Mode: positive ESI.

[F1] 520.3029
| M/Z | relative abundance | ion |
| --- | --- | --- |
| 120.0809 | 49.2 | C8H10N+ |
| 124.0759 | 47.6 | C7H10NO+ |
| 142.0865 | 53.0 | C7H12NO2+ |
| 160.0971 | 85.7 | C7H14NO3+ |
| 170.0814 | 94.9 | C8H12NO3+ |
| 271.1651 | 36.3 | C13H23N2O4+ |
| 373.2126 | 57.2 | C21H29N2O4+ (loss of C6H13NO3) |
| 391.2232 | 54.9 | C21H31N2O5+ (loss of C6H11NO2) |
| 407.2182 | 38.3 | C21H31N2O6+ (loss of C6H11NO) |
| 520.3024 | 100.0 | C27H42N3O7+ precursor |
Result: Likely formula C27H41N3O7 ([M+H]+, ion C27H42N3O7+). Class: Peptidomimetics. Elutes at 3.3 min.

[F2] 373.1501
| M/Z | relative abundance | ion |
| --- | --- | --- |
| 86.0966 | 7.6 | C5H12N+ |
| 198.0663 | 33.7 | C11H8N3O+ (loss of C7H13NO4) |
| 213.0534 | 9.1 |  |
| 216.0773 | 4.2 | C11H10N3O2+ (loss of C7H11NO3) |
| 232.0719 | 12.6 | C11H10N3O3+ (loss of C7H11NO2) |
| 260.0667 | 8.6 | C12H10N3O4+ (loss of C6H11NO) |
| 312.0841 | 5.8 |  |
| 327.1447 | 9.6 | C17H19N4O3+ (loss of CH2O2) |
| 355.1405 | 100.0 | C18H19N4O4+ (loss of H2O) |
| 373.1512 | 10.3 | C18H21N4O5+ precursor |
Result: Likely formula C18H20N4O5 ([M+H]+, ion C18H21N4O5+). Elutes at 3.3 min.

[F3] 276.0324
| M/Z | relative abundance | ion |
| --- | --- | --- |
| 131.0490 | 5.2 | C9H7O+ (loss of C4H3NO3S) |
| 195.1373 | 2.5 |  |
| 213.1273 | 3.6 |  |
| 230.0272 | 100.0 | C12H8NO2S+ (loss of CH2O2) |
| 230.1170 | 3.2 |  |
| 248.0964 | 21.5 |  |
| 258.0220 | 2.1 |  |
| 258.1128 | 3.3 |  |
| 276.0322 | 74.5 | C13H10NO4S+ precursor |
Result: Likely formula C13H9NO4S ([M+H]+, ion C13H10NO4S+). Elutes at 3.3 min.
Chance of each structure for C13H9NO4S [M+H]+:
  O=C(O)Cc1csc(-c2cc3cc(O)ccc3o2)n1 (in silico), p=0.10
  O=C(O)Cc1csc(-c2cc3c(O)cccc3o2)n1 (in silico), p=0.04
  O=C(O)C1CSC(C2C(=O)c3ccccc3C2=O)=N1, p=0.03
  something else, p=0.83

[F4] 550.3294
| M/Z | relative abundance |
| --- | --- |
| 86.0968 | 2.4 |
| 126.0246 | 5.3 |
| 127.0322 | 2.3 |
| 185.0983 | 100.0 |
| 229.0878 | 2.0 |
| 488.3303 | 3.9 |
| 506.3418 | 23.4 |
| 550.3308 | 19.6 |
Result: Not annotated. Elutes at 3.3 min.

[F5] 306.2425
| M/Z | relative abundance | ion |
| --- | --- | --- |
| 91.0543 | 35.1 | C7H7+ |
| 214.1803 | 22.7 | C12H24NO2+ (loss of C7H8) |
| 306.2423 | 100.0 | C19H32NO2+ precursor |
Result: Ion formula C19H32NO2+; adduct and structure open. Elutes at 3.3 min.

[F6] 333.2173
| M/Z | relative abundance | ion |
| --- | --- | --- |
| 86.0966 | 5.5 | C5H12N+ |
| 120.0809 | 8.4 | C8H10N+ |
| 140.1435 | 14.1 | C9H18N+ (loss of C10H11NO3) |
| 174.1279 | 32.9 | C12H16N+ (loss of C7H13NO3) |
| 220.1336 | 100.0 | C13H18NO2+ (loss of C6H11NO) |
| 269.1893 | 2.6 |  |
| 287.2019 | 2.4 |  |
| 315.1959 | 4.9 |  |
| 333.2156 | 13.2 | C19H29N2O3+ precursor |
Result: Formula only (level 4): C19H28N2O3, [M+H]+. Elutes at 3.3 min.

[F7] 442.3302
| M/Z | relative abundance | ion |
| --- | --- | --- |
| 170.1541 | 61.6 | C10H20NO+ |
| 182.1543 | 24.2 | C11H20NO+ |
| 198.1490 | 100.0 | C11H20NO2+ |
| 210.1492 | 96.7 | C12H20NO2+ |
| 228.1600 | 25.8 | C12H22NO3+ |
| 245.1862 | 24.7 | C12H25N2O3+ (loss of C11H19NO2) |
| 297.2530 | 18.6 | C17H33N2O2+ (loss of C6H11NO3) |
| 337.2122 | 27.0 |  |
| 424.3177 | 44.9 | C23H42N3O4+ (loss of H2O) |
| 442.3281 | 67.0 | C23H44N3O5+ precursor |
Result: Likely formula C23H43N3O5 ([M+H]+, ion C23H44N3O5+). Elutes at 3.3 min.

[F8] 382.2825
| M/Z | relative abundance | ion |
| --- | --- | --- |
| 97.0650 | 15.5 | C6H9O+ |
| 103.0757 | 3.1 |  |
| 115.0755 | 100.0 | C6H11O2+ |
| 117.0911 | 35.1 | C6H13O2+ |
| 131.0704 | 15.1 | C6H11O3+ |
| 132.0737 | 6.7 |  |
| 173.1174 | 7.1 | C9H17O3+ |
| 175.1331 | 10.5 | C9H19O3+ |
| 231.1591 | 7.6 |  |
| 233.1751 | 3.4 |  |
Result: Likely formula C18H36O7 ([M+NH4]+, ion C18H40NO7+). Class: Organooxygen compounds. Elutes at 3.3 min.
Chance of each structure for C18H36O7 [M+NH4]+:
  CC(O)COC(C)COC(C)COC(C)COC(C)COCC1CO1 (in silico), p=0.07
  CC(O)COC(C)COCC(C)OCC(C)OCC1COC(C)(C)O1, p=0.04
  CC(=O)COCC(C)OCC(C)OCC(C)OCC(C)OCC(C)O (in silico), p=0.03
  something else, p=0.86

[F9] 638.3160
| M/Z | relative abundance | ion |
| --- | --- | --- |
| 86.0965 | 3.4 |  |
| 120.0808 | 35.4 | C8H10N+ |
| 175.0870 | 3.9 |  |
| 183.1493 | 2.6 |  |
| 229.1549 | 100.0 | C11H21N2O3+ |
| 235.1080 | 28.3 | C12H15N2O3+ |
| 263.1028 | 13.5 | C13H15N2O4+ |
| 263.1385 | 4.0 | C14H19N2O3+ |
| 376.2238 | 5.8 | C20H30N3O4+ |
| 410.1710 | 2.0 |  |
Result: Likely formula C33H43N5O8 ([M+H]+, ion C33H44N5O8+). Class: Polypeptides. Elutes at 3.3 min.
Chance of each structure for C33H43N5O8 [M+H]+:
  CCC(C)C(NC(=O)C1CCCN1C(=O)C(Cc1ccccc1)NC(=O)C(CC(=O)O)NC(=O)C(N)Cc1ccccc1)C(=O)O (in silico), p=0.10
  CC(C)CC(NC(=O)C1CCCN1C(=O)C(Cc1ccccc1)NC(=O)C(CC(=O)O)NC(=O)C(N)Cc1ccccc1)C(=O)O (in silico), p=0.04
  something else, p=0.86

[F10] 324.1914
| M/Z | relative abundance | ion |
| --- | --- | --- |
| 115.0754 | 5.4 | C6H11O2+ |
| 130.0656 | 4.3 | C9H8N+ (loss of C7H18N2O4) |
| 137.0709 | 4.0 | C7H9N2O+ (loss of C9H17NO3) |
| 151.1231 | 26.1 | C9H15N2+ (loss of C7H11NO4) |
| 165.1023 | 2.8 |  |
| 179.1180 | 58.5 | C10H15N2O+ (loss of C6H11NO3) |
| 193.0969 | 3.4 |  |
| 207.1130 | 88.6 | C11H15N2O2+ (loss of C5H11NO2) |
| 278.1172 | 6.9 |  |
| 324.1917 | 100.0 | C16H26N3O4+ precursor |
Result: Likely formula C16H25N3O4 ([M+H]+, ion C16H26N3O4+). Class: Carboxylic acids and derivatives. Elutes at 3.3 min.

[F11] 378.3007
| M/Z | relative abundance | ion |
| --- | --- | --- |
| 86.0602 | 1.7 | C4H8NO+ |
| 86.0965 | 2.2 | C5H12N+ |
| 91.0544 | 32.3 | C7H7+ |
| 120.0809 | 1.9 | C8H10N+ |
| 158.0967 | 1.1 |  |
| 268.2263 | 2.0 | C16H30NO2+ (loss of C7H10O) |
| 270.2424 | 5.6 | C16H32NO2+ (loss of C7H8O) |
| 286.2374 | 16.9 | C16H32NO3+ (loss of C7H8) |
| 360.2917 | 1.3 | C23H38NO2+ (loss of H2O) |
| 378.3008 | 100.0 | C23H40NO3+ precursor |
Result: Ion formula C23H40NO3+; adduct and structure open. Elutes at 3.3 min.

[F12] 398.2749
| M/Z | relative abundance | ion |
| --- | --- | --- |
| 86.0967 | 5.3 |  |
| 101.0599 | 4.4 | C5H9O2+ |
| 103.0755 | 14.1 | C5H11O2+ |
| 115.0756 | 8.5 | C6H11O2+ |
| 117.0911 | 10.9 | C6H13O2+ |
| 128.0708 | 4.6 |  |
| 131.0704 | 100.0 | C6H11O3+ |
| 189.1132 | 5.8 | C9H17O4+ |
| 352.1506 | 5.5 |  |
| 381.2484 | 6.9 | C18H37O8+ (loss of NH3) |
Result: Likely formula C18H36O8 ([M+NH4]+, ion C18H40NO8+). Elutes at 3.4 min.
Chance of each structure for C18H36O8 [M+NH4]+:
  CC(O)COC(C)COC(C)COC(C)COC(C)COC(C)C(=O)O (in silico), p=0.14
  CC(O)COC(C)COC(C)COC(C)C(=O)OC(C)COC(C)CO, p=0.05
  something else, p=0.81

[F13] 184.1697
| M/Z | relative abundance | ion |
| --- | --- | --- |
| 83.0857 | 55.1 | C6H11+ (loss of C5H11NO) |
| 93.0701 | 15.8 | C7H9+ (loss of C4H13NO) |
| 97.0650 | 18.3 | C6H9O+ (loss of C5H13N) |
| 100.0755 | 23.7 | C5H10NO+ (loss of C6H12) |
| 107.0855 | 24.7 | C8H11+ (loss of C3H11NO) |
| 111.0804 | 21.1 | C7H11O+ (loss of C4H11N) |
| 114.0917 | 20.5 | C6H12NO+ (loss of C5H10) |
| 149.1326 | 86.9 | C11H17+ (loss of H2O + NH3) |
| 167.1432 | 60.1 | C11H19O+ (loss of NH3) |
| 184.1697 | 100.0 | C11H22NO+ precursor |
Result: Ion formula C11H22NO+; adduct and structure open. Elutes at 3.4 min.

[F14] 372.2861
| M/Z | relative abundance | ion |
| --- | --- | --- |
| 86.0966 | 100.0 | C5H12N+ |
| 146.1176 | 11.6 | C7H16NO2+ |
| 157.0971 | 3.3 |  |
| 199.1806 | 55.0 | C11H23N2O+ (loss of C8H15NO3) |
| 225.1600 | 3.3 |  |
| 227.1758 | 20.5 | C12H23N2O2+ (loss of C7H15NO2) |
| 259.2016 | 7.1 | C13H27N2O3+ (loss of C6H11NO) |
Result: Likely formula C19H37N3O4 ([M+H]+, ion C19H38N3O4+). Elutes at 3.4 min.

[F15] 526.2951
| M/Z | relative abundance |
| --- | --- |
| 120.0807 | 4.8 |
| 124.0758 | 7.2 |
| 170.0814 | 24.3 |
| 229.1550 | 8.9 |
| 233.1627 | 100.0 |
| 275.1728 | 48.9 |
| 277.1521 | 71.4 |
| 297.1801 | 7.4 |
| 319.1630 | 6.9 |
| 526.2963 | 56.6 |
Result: No confident match or formula. Elutes at 3.4 min.

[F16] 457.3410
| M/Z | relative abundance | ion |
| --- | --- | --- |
| 84.0809 | 3.1 |  |
| 86.0966 | 100.0 | C5H12N+ |
| 120.0811 | 5.4 | C8H10N+ |
| 126.1280 | 19.1 | C8H16N+ |
| 146.1177 | 23.8 | C7H16NO2+ |
| 185.1649 | 63.3 | C10H21N2O+ |
| 213.1599 | 66.6 | C11H21N2O2+ |
| 225.1957 | 10.0 | C13H25N2O+ |
| 245.1860 | 52.9 | C12H25N2O3+ |
| 312.2279 | 6.3 | C16H30N3O3+ (loss of C7H15NO2) |
Result: Likely formula C23H44N4O5 ([M+H]+, ion C23H45N4O5+). Elutes at 3.4 min.

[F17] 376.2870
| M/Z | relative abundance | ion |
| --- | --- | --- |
| 84.0809 | 1.2 |  |
| 86.0602 | 10.0 | C4H8NO+ |
| 86.0964 | 3.3 | C5H12N+ |
| 91.0543 | 35.0 | C7H7+ |
| 104.0532 | 3.1 |  |
| 136.0429 | 2.6 |  |
| 143.1176 | 2.0 |  |
| 206.1208 | 3.6 |  |
| 284.2218 | 24.1 | C16H30NO3+ (loss of C7H8) |
| 376.2852 | 100.0 | C23H38NO3+ precursor |
Result: Ion formula C23H38NO3+; adduct and structure open. Elutes at 3.5 min.

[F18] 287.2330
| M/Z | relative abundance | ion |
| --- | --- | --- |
| 84.0810 | 16.1 | C5H10N+ |
| 86.0966 | 67.4 | C5H12N+ |
| 115.0868 | 7.4 | C5H11N2O+ (loss of C10H20O2) |
| 129.1023 | 5.4 | C6H13N2O+ (loss of C9H18O2) |
| 130.0866 | 6.7 | C6H12NO2+ (loss of C9H19NO) |
| 132.1022 | 5.5 | C6H14NO2+ (loss of C9H17NO) |
| 140.1434 | 20.3 | C9H18N+ (loss of C6H13NO3) |
| 174.1281 | 7.4 | C12H16N+ (loss of C3H15NO3) |
| 185.1652 | 10.6 | C10H21N2O+ (loss of C5H10O2) |
| 188.1646 | 100.0 | C10H22NO2+ (loss of C5H9NO) |
Result: Likely formula C15H30N2O3 ([M+H]+, ion C15H31N2O3+). Class: Carboxylic acids and derivatives. Elutes at 3.5 min.

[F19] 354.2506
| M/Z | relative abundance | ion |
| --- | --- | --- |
| 87.0442 | 100.0 | C4H7O2+ |
| 115.0753 | 16.1 | C6H11O2+ |
| 117.0911 | 88.3 | C6H13O2+ |
| 120.0810 | 10.8 |  |
| 131.0704 | 18.7 | C6H11O3+ |
| 145.0860 | 9.6 | C7H13O3+ |
| 175.1329 | 25.1 | C9H19O3+ (loss of C7H17NO4) |
| 308.1024 | 21.7 |  |
| 309.2267 | 13.6 | C15H33O6+ (loss of CH3NO) |
| 337.2220 | 13.2 | C16H33O7+ (loss of NH3) |
Result: Likely formula C16H32O7 ([M+NH4]+, ion C16H36NO7+). Elutes at 3.5 min.
Chance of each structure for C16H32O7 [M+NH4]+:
  CC(O)COC(C)COC(C)COC(C)COC(C)COC=O (in silico), p=0.08
  O=COCCCOCCCOCCCOCCCOCCCO (in silico), p=0.06
  something else, p=0.86

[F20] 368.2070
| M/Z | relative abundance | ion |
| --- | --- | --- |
| 93.0700 | 60.3 | C7H9+ |
| 109.0649 | 46.8 | C7H9O+ |
| 120.0656 | 57.7 | C4H10NO3+ |
| 121.0649 | 100.0 | C8H9O+ |
| 121.1013 | 68.1 | C9H13+ |
| 163.1483 | 77.1 | C12H19+ |
| 175.0755 | 45.9 | C11H11O2+ (loss of C8H19NO4) |
| 175.1483 | 63.2 | C13H19+ (loss of C6H11NO6) |
| 231.1382 | 91.5 | C15H19O2+ (loss of C4H11NO4) |
| 350.1965 | 47.5 | C19H28NO5+ (loss of H2O) |
Result: Likely formula C19H29NO6 ([M+H]+, ion C19H30NO6+). Elutes at 3.5 min.

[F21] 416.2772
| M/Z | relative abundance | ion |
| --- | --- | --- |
| 86.0966 | 94.8 | C5H12N+ |
| 102.0551 | 13.2 | C4H8NO2+ |
| 126.1280 | 10.0 | C8H16N+ |
| 174.1492 | 10.2 | C9H20NO2+ |
| 183.1129 | 38.9 | C9H15N2O2+ |
| 188.1646 | 100.0 | C10H22NO2+ |
| 201.1234 | 57.1 | C9H17N2O3+ |
| 229.1186 | 19.0 | C10H17N2O4+ (loss of C10H21NO2) |
| 239.2123 | 8.6 | C14H27N2O+ (loss of C6H11NO5) |
| 303.1736 | 10.5 |  |
Result: Likely formula C20H37N3O6 ([M+H]+, ion C20H38N3O6+). Class: Polypeptides. Elutes at 3.5 min.

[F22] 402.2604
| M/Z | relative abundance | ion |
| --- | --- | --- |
| 86.0966 | 84.1 | C5H12N+ |
| 88.0393 | 2.9 |  |
| 127.0866 | 10.1 | C6H11N2O+ |
| 132.1020 | 4.9 | C6H14NO2+ |
| 142.0864 | 12.1 | C7H12NO2+ |
| 169.0974 | 6.4 | C8H13N2O2+ |
| 170.0814 | 2.2 |  |
| 187.1079 | 93.5 | C8H15N2O3+ |
| 188.1646 | 100.0 | C10H22NO2+ |
| 215.1030 | 17.6 | C9H15N2O4+ (loss of C10H21NO2) |
Result: Likely formula C19H35N3O6 ([M+H]+, ion C19H36N3O6+). Class: Polypeptides. Elutes at 3.5 min.

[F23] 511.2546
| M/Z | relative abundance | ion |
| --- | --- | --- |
| 130.0651 | 12.4 | C9H8N+ |
| 227.1182 | 72.8 | C14H15N2O+ |
| 229.1549 | 13.4 | C11H21N2O3+ |
| 255.1128 | 100.0 | C15H15N2O2+ |
| 283.1074 | 38.1 | C16H15N2O3+ |
| 380.1603 | 5.3 | C21H22N3O4+ (loss of C6H13NO2) |
Result: Likely formula C27H34N4O6 ([M+H]+, ion C27H35N4O6+). Elutes at 3.5 min.

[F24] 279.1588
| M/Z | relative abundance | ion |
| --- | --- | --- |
| 93.0700 | 29.3 | C7H9+ (loss of C9H14O4) |
| 95.0856 | 53.9 | C7H11+ (loss of C9H12O4) |
| 107.0856 | 43.8 | C8H11+ (loss of C8H12O4) |
| 109.1012 | 47.8 | C8H13+ (loss of C8H10O4) |
| 121.1012 | 58.6 | C9H13+ (loss of C7H10O4) |
| 135.1168 | 100.0 | C10H15+ (loss of C6H8O4) |
| 149.0235 | 27.8 | C8H5O3+ (loss of C8H18O) |
| 173.1326 | 54.7 | C13H17+ (loss of C3H6O4) |
| 233.1537 | 78.2 | C15H21O2+ (loss of CH2O2) |
| 279.1579 | 40.5 | C16H23O4+ precursor |
Result: Likely formula C16H22O4 ([M+H]+, ion C16H23O4+). Elutes at 3.5 min.

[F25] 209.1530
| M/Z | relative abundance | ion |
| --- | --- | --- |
| 81.0701 | 21.5 | C6H9+ (loss of C7H12O2) |
| 85.0650 | 7.7 | C5H9O+ (loss of C8H12O) |
| 93.0700 | 8.7 | C7H9+ (loss of C6H12O2) |
| 95.0856 | 28.3 | C7H11+ (loss of C6H10O2) |
| 107.0856 | 8.1 | C8H11+ (loss of C5H10O2) |
| 131.0856 | 21.2 | C10H11+ (loss of C3H10O2) |
| 163.1483 | 32.9 | C12H19+ (loss of CH2O2) |
| 173.1327 | 100.0 | C13H17+ (loss of 2 H2O) |
| 191.1432 | 65.3 | C13H19O+ (loss of H2O) |
| 209.1536 | 18.7 | C13H21O2+ precursor |
Result: Ion formula C13H21O2+; adduct and structure open. Elutes at 3.5 min.

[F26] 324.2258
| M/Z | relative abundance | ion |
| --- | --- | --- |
| 86.0965 | 4.2 | C5H12N+ |
| 100.0755 | 3.0 |  |
| 110.0602 | 61.2 | C6H8NO+ |
| 180.1386 | 100.0 | C11H18NO+ (loss of C6H12N2O2) |
| 188.0929 | 3.3 |  |
| 197.1645 | 14.6 | C11H21N2O+ (loss of C6H9NO2) |
| 250.1631 | 15.0 |  |
| 296.0739 | 3.2 |  |
| 307.2014 | 56.1 | C17H27N2O3+ (loss of NH3) |
| 324.2307 | 41.6 | C17H30N3O3+ precursor |
Result: Ion formula C17H30N3O3+; adduct and structure open. Elutes at 3.5 min.

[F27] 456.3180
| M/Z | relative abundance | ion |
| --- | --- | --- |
| 103.0755 | 11.0 | C5H11O2+ |
| 115.0756 | 9.1 | C6H11O2+ |
| 117.0912 | 28.9 | C6H13O2+ |
| 131.0705 | 100.0 | C6H11O3+ |
| 175.1331 | 12.3 | C9H19O3+ |
| 189.1124 | 7.2 | C9H17O4+ |
| 286.2210 | 4.1 |  |
| 319.1329 | 4.7 |  |
| 439.2921 | 4.7 | C21H43O9+ (loss of NH3) |
| 447.3469 | 4.2 |  |
Result: Likely formula C21H42O9 ([M+NH4]+, ion C21H46NO9+). Class: Organooxygen compounds. Elutes at 3.6 min.
Chance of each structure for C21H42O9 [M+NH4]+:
  CC(O)COC(C)COC(C)COC(C)COC(C)COC(C)COC(C)C(=O)O (in silico), p=0.19
  CC(O)COC(C)COC(C)COC(C)COC(C)COC(C)COCCC(=O)O, p=0.08
  something else, p=0.73

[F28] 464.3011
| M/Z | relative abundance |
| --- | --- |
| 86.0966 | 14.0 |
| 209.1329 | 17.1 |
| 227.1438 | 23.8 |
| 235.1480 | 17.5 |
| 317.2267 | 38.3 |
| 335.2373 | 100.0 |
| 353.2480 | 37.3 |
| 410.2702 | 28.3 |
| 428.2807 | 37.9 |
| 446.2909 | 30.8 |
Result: No confident match or formula. Elutes at 3.6 min.

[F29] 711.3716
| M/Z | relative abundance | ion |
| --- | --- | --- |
| 86.0966 | 27.1 | C5H12N+ |
| 120.0809 | 100.0 | C8H10N+ |
| 177.1026 | 49.6 | C10H13N2O+ |
| 201.1233 | 10.9 | C9H17N2O3+ |
| 205.0972 | 22.6 | C11H13N2O2+ |
| 245.1651 | 10.3 | C15H21N2O+ |
| 263.1029 | 12.9 |  |
| 467.1937 | 20.3 | C24H27N4O6+ |
| 552.2849 | 10.6 |  |
| 580.2777 | 10.2 |  |
Result: Likely formula C36H50N6O9 ([M+H]+, ion C36H51N6O9+). Elutes at 3.6 min.

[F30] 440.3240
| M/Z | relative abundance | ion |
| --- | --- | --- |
| 97.0649 | 15.6 | C6H9O+ |
| 101.0962 | 5.0 | C6H13O+ |
| 115.0755 | 98.7 | C6H11O2+ |
| 117.0911 | 100.0 | C6H13O2+ |
| 131.0705 | 14.0 | C6H11O3+ |
| 132.0738 | 5.0 |  |
| 173.1174 | 11.0 | C9H17O3+ |
| 175.1331 | 37.9 | C9H19O3+ |
| 231.1595 | 11.9 | C12H23O4+ |
| 233.1751 | 11.6 | C12H25O4+ |
Result: Likely formula C21H42O8 ([M+NH4]+, ion C21H46NO8+). Class: Organooxygen compounds. Elutes at 3.6 min.
Chance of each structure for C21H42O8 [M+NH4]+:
  CC(O)COC(C)COC(C)COC(C)COC(C)COC(C)COCC1CO1 (in silico), p=0.13
  something else, p=0.87

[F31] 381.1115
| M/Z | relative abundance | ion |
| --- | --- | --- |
| 86.0967 | 11.5 | C5H12N+ |
| 178.0323 | 11.9 | C9H8NOS+ |
| 180.0115 | 10.6 | C8H6NO2S+ |
| 204.0117 | 49.5 | C10H6NO2S+ (loss of C7H15NO4) |
| 206.0275 | 12.0 | C10H8NO2S+ (loss of C7H13NO4) |
| 222.0223 | 33.6 | C10H8NO3S+ (loss of C7H13NO3) |
| 232.0067 | 100.0 | C11H6NO3S+ (loss of C6H15NO3) |
| 317.0956 | 39.5 | C16H17N2O3S+ (loss of CH2O2 + H2O) |
| 335.1060 | 41.9 | C16H19N2O4S+ (loss of CH2O2) |
| 363.1011 | 12.3 | C17H19N2O5S+ (loss of H2O) |
Result: Likely formula C17H20N2O6S ([M+H]+, ion C17H21N2O6S+). Class: Carboxylic acids and derivatives. Elutes at 3.7 min.

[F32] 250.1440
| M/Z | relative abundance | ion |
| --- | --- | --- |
| 120.0809 | 100.0 | C8H10N+ (loss of C6H10O3) |
| 163.0757 | 2.5 |  |
| 180.1021 | 38.5 | C10H14NO2+ (loss of C4H6O) |
| 190.1228 | 19.5 | C12H16NO+ (loss of C2H4O2) |
| 218.1180 | 4.0 | C13H16NO2+ (loss of CH4O) |
| 250.1438 | 3.2 | C14H20NO3+ precursor |
Result: Ion formula C14H20NO3+; adduct and structure open. Elutes at 3.7 min.

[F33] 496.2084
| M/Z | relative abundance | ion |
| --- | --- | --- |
| 283.1075 | 8.0 | C16H15N2O3+ |
| 304.1172 | 9.6 | C16H18NO5+ (loss of C10H12N2O2) |
| 313.1176 | 7.0 | C17H17N2O4+ (loss of C9H13NO3) |
| 315.1337 | 22.2 | C17H19N2O4+ (loss of C9H11NO3) |
| 327.1349 | 9.1 | C18H19N2O4+ (loss of C8H11NO3) |
| 361.1401 | 16.6 | C18H21N2O6+ (loss of C8H9NO) |
| 373.1400 | 7.8 | C19H21N2O6+ (loss of C7H9NO) |
| 391.1535 | 8.8 | C24H23O5+ (loss of C2H7N3O2) |
| 404.1611 | 27.6 | C23H22N3O4+ (loss of C3H8O3) |
| 464.1820 | 100.0 | C25H26N3O6+ (loss of CH4O) |
Result: Likely formula C26H29N3O7 ([M+H]+, ion C26H30N3O7+). Elutes at 3.7 min.

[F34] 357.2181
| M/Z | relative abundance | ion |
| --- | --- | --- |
| 120.0812 | 4.3 | C8H10N+ |
| 135.0917 | 9.7 | C8H11N2+ |
| 179.1308 | 3.5 |  |
| 237.1386 | 7.4 | C16H17N2+ (loss of C5H12O3) |
| 255.1496 | 5.5 | C16H19N2O+ (loss of C5H10O2) |
| 283.1440 | 85.9 | C17H19N2O2+ (loss of C4H10O) |
| 284.1522 | 3.5 |  |
| 301.0927 | 3.3 |  |
| 301.1541 | 13.3 | C17H21N2O3+ (loss of C4H8) |
| 357.2181 | 100.0 | C21H29N2O3+ precursor |
Result: Likely formula C21H28N2O3 ([M+H]+, ion C21H29N2O3+). Elutes at 3.7 min.

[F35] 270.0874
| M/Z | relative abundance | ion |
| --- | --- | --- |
| 81.0700 | 6.7 |  |
| 95.0855 | 5.6 |  |
| 102.0551 | 14.8 |  |
| 167.0605 | 6.9 | C11H7N2+ (loss of C3H5NO3) |
| 178.0867 | 7.2 |  |
| 185.0711 | 92.8 | C11H9N2O+ (loss of C3H3NO2) |
| 213.0661 | 73.1 | C12H9N2O2+ (loss of C2H3NO) |
| 224.0821 | 78.0 | C13H10N3O+ (loss of CH2O2) |
| 252.0856 | 7.5 |  |
| 270.0875 | 100.0 | C14H12N3O3+ precursor |
Result: Likely formula C14H11N3O3 ([M+H]+, ion C14H12N3O3+). Class: Carboxylic acids and derivatives. Elutes at 3.7 min.
Chance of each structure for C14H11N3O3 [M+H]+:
  O=C(O)CNC(=O)c1nccc2c1[nH]c1ccccc12 (in silico), p=0.13
  O=C(O)CNC(=O)c1cc2c(cn1)[nH]c1ccccc12 (in silico), p=0.07
  something else, p=0.80

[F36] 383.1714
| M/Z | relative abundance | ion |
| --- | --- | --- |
| 84.0810 | 100.0 | C5H10N+ |
| 126.0915 | 95.0 | C7H12NO+ |
| 130.0864 | 3.1 |  |
| 140.0684 | 24.5 |  |
| 185.0713 | 7.6 | C11H9N2O+ (loss of C9H14N2O3) |
| 212.0824 | 6.7 | C12H10N3O+ (loss of C8H13NO3) |
| 213.0662 | 10.3 | C12H9N2O2+ (loss of C8H14N2O2) |
| 337.1662 | 3.9 |  |
| 365.1600 | 2.9 |  |
| 383.1719 | 95.0 | C20H23N4O4+ precursor |
Result: Likely formula C20H22N4O4 ([M+H]+, ion C20H23N4O4+). Elutes at 3.7 min.

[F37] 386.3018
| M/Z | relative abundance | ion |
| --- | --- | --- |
| 86.0966 | 100.0 | C5H12N+ |
| 118.0863 | 3.1 |  |
| 140.1437 | 2.0 |  |
| 174.1491 | 74.2 | C9H20NO2+ |
| 185.1651 | 97.2 | C10H21N2O+ |
| 213.1601 | 40.8 | C11H21N2O2+ (loss of C9H19NO2) |
| 273.2177 | 6.3 | C14H29N2O3+ (loss of C6H11NO) |
| 287.2319 | 3.9 |  |
Result: Likely formula C20H39N3O4 ([M+H]+, ion C20H40N3O4+). Elutes at 3.7 min.

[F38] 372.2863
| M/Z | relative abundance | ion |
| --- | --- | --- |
| 86.0967 | 100.0 | C5H12N+ |
| 132.1018 | 3.2 |  |
| 144.0810 | 4.4 | C10H10N+ |
| 157.1339 | 51.2 | C8H17N2O+ |
| 185.1288 | 15.8 | C9H17N2O2+ (loss of C10H21NO2) |
| 188.1647 | 78.2 | C10H22NO2+ (loss of C9H16N2O2) |
| 301.2483 | 3.7 |  |
Result: Likely formula C19H37N3O4 ([M+H]+, ion C19H38N3O4+). Class: Polypeptides. Elutes at 3.8 min.

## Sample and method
Sample origin: Amycolatopsis
MS platform: Q-Exactive
Study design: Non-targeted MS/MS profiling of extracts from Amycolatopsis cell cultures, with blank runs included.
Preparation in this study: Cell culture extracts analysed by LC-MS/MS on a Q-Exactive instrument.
Method: Q-Exactive LC-MS/MS
Material: cell culture extract
Title: Amycolatopsis Extracts
